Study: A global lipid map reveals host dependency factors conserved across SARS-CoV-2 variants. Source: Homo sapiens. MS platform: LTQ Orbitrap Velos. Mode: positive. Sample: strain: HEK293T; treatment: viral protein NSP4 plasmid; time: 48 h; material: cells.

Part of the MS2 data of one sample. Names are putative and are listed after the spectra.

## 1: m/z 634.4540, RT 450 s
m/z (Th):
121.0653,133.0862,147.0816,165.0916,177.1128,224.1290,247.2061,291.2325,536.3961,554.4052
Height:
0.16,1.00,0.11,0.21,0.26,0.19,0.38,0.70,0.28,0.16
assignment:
C8H9O+,C6H13O3+,C10H11O+,C10H13O2+,C8H17O4+,C12H18NO3+,C17H27O+,C19H31O2+,C31H54NO6+ (loss of C2H10O4),C31H56NO7+ (loss of C2H8O3)
## 2: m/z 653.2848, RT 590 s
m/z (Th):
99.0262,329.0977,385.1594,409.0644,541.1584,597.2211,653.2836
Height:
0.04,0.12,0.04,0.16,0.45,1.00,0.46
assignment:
-,-,-,-,C28H24F3N2O6+,C32H32F3N2O6+ (loss of C4H8),C36H40F3N2O6+ (precursor)
## 3: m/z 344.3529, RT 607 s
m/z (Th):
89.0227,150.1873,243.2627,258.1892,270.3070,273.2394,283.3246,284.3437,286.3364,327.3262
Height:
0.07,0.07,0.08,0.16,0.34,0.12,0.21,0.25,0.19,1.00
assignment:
-,-,-,-,-,-,-,-,-,C21H43O2+ (loss of NH3)
## 4: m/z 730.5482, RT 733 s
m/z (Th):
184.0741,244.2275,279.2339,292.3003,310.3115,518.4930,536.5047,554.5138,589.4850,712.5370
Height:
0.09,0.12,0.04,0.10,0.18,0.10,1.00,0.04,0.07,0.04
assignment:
-,C14H30NO2+,-,C20H38N+,C20H40NO+,C34H64NO2+,C34H66NO3+,C34H68NO4+,C37H65O5+,-
## 5: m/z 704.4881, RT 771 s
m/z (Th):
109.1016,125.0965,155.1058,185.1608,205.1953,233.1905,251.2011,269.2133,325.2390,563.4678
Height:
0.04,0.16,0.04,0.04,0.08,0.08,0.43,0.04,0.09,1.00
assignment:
-,C8H13O+,-,-,C15H25+,C16H25O+,C16H27O2+,-,C19H33O4+,C35H63O5+
## 6: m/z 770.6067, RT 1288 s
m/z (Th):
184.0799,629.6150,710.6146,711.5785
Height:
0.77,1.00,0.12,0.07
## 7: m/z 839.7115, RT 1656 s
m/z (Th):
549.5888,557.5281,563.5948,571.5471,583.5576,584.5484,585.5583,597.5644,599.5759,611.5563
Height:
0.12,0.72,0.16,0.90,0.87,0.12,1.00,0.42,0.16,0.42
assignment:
-,C36H70NaO2+,-,C39H71O2+,-,-,C38H74NaO2+,-,-,-

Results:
1 (634.4540): Ion formula C33H64NO10+; adduct and structure open.
2 (653.2848): Formula only (level 4): C36H39F3N2O6, [M+H]+.
3 (344.3529): Ion formula C21H46NO2+; adduct and structure open.
4 (730.5482): Likely formula C40H75NO10 ([M+H]+, ion C40H76NO10+).
Possible structures for C40H75NO10 [M+H]+ (probability): CCCCCCC=CCCCCCCCCCC(O)C(COC1OC(C(=O)O)C(O)C(O)C1O)NC(=O)C(O)CCCCCCCCCCCC 45% | something else 55%
5 (704.4881): Ion formula C37H71NO9P+; adduct and structure open. Likely class: Glycerophospholipids. Confidence 0.94.
6 (770.6067): Ion formula C44H85NO7P+; adduct and structure open. Likely class: Glycerophospholipids. Confidence 0.94.
7 (839.7115): Ion formula probably C52H96NaO6+.
